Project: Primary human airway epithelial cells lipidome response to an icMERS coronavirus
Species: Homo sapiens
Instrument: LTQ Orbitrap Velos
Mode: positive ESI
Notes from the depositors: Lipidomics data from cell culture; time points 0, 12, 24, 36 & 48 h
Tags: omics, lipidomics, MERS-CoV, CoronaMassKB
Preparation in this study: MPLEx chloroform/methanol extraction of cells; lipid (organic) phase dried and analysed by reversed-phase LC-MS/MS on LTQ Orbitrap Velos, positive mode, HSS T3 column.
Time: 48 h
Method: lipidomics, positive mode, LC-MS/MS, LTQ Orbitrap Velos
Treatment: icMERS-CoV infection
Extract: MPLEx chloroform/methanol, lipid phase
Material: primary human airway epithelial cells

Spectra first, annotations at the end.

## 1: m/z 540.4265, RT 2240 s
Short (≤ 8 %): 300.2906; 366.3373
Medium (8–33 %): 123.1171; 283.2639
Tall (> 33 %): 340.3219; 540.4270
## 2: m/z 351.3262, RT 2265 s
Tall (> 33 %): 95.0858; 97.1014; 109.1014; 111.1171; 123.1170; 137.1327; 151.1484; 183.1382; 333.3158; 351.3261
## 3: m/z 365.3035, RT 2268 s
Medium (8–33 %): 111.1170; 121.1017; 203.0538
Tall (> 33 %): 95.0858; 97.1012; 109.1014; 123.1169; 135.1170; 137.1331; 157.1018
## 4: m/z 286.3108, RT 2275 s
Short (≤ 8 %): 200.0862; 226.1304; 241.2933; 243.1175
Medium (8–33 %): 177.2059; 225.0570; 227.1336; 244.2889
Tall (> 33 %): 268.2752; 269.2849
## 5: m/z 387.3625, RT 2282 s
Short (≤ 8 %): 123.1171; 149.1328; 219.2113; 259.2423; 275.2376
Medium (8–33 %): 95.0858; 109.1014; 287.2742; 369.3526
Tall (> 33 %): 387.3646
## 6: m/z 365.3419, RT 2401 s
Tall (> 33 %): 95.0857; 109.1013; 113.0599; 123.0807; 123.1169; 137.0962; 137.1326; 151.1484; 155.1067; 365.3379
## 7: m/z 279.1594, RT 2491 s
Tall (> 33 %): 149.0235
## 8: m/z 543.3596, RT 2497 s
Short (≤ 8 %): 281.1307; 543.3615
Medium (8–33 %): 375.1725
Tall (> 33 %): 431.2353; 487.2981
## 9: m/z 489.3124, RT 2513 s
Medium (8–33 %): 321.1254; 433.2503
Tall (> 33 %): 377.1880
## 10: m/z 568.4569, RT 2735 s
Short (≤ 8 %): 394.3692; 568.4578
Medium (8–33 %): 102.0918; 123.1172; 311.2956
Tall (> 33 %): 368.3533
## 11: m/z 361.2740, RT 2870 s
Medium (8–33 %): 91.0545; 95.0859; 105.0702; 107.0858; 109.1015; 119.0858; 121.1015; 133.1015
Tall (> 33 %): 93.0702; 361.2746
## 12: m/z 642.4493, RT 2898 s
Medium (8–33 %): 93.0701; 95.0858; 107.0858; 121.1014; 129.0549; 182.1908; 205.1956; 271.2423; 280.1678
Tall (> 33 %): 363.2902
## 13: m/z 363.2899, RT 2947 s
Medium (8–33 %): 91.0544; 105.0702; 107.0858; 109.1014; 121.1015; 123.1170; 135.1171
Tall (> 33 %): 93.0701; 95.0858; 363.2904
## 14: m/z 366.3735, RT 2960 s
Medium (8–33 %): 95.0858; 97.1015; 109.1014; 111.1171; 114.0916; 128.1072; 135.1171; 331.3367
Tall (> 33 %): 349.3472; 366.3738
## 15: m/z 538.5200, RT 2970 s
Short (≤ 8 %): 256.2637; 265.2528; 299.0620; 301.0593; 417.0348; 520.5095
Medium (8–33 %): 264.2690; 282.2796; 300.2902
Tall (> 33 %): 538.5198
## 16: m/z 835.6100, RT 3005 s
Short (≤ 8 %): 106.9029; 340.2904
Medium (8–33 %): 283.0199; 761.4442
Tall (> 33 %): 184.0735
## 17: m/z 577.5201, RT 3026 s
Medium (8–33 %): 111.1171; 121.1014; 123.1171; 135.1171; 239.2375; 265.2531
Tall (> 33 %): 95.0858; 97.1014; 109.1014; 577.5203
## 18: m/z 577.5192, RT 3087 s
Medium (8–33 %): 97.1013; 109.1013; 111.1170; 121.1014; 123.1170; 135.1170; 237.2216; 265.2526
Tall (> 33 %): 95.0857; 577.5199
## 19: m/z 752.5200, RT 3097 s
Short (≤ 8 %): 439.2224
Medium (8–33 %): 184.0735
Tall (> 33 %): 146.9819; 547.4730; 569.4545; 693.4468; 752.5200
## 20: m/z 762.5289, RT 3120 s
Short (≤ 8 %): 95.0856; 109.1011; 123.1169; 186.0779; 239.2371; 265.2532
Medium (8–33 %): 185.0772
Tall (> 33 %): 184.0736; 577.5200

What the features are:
1 (540.4265): Assigned ions: 340.3219 C21H42NO2+, 283.2639 C18H35O2+, 123.1171 C9H15+. Composition C31H58NO6+; not identified further.
2 (351.3262): Composition C23H43O2+; not identified further.
3 (365.3035): Composition C23H41O3+; not identified further.
4 (286.3108): Composition C18H40NO+; not identified further.
5 (387.3625): Composition C27H47O+; not identified further. Class: Steroids and steroid derivatives.
6 (365.3419): Composition C24H45O2+; not identified further.
7 (279.1594): Ion C16H23O4+, likely [M+H]+ of C16H22O4; structure open. Class: Benzene and substituted derivatives.
Possible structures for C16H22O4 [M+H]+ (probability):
  Dibutyl phthalate, CCCCOC(=O)c1ccccc1C(=O)OCCCC (0.30)
  Octyl hydrogen phthalate, CCCCCCCCOC(=O)c1ccccc1C(=O)O (0.06)
  Diisobutyl phthalate, CC(C)COC(=O)c1ccccc1C(=O)OCC(C)C (0.04)
  not listed (0.60)
8 (543.3596): Ion C33H52O4P+, likely [M+H]+ of C33H51O4P; structure open.
Possible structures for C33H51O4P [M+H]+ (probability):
  CCC(C)OP1(=O)Oc2c(cc(C(C)(C)C)cc2C(C)(C)C)Cc2cc(C(C)(C)C)cc(C(C)(C)C)c2O1 (0.14)
  not listed (0.86)
9 (489.3124): Ion C29H46O4P+, likely [M+H]+ of C29H45O4P; structure open.
Possible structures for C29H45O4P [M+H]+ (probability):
  bis(2,4-ditert-butylphenyl) methyl phosphate, COP(=O)(Oc1ccc(C(C)(C)C)cc1C(C)(C)C)Oc1ccc(C(C)(C)C)cc1C(C)(C)C (0.30)
  not listed (0.70)
10 (568.4569): Composition C33H62NO6+; not identified further. Class: Fatty Acyls.
11 (361.2740): Composition C23H37O3+; not identified further.
12 (642.4493): Composition C35H65NO7P+; not identified further.
13 (363.2899): Composition C23H39O3+; not identified further. Class: Glycerolipids.
14 (366.3735): Ion C24H48NO+, likely [M+H]+ of C24H47NO; structure open. Class: Fatty Acyls.
15 (538.5200): Level 3: Cer 18:1;O2/16:0 | C34H67NO3 | [M+H]+.
16 (835.6100): Unknown.
17 (577.5201): Composition C37H69O4+; not identified further. Class: Glycerolipids.
18 (577.5192): Composition C37H69O4+; not identified further. Class: Glycerolipids.
19 (752.5200): Ion C40H76NNaO8P+, likely [M+Na]+ of C40H76NO8P; structure open. Class: Glycerophospholipids.
20 (762.5289): Main product ions: 577.5200 C37H69O4+, 95.0856 C7H11+. Lipid: PS 34:1 (C40H76NO10P, [M+H]+).
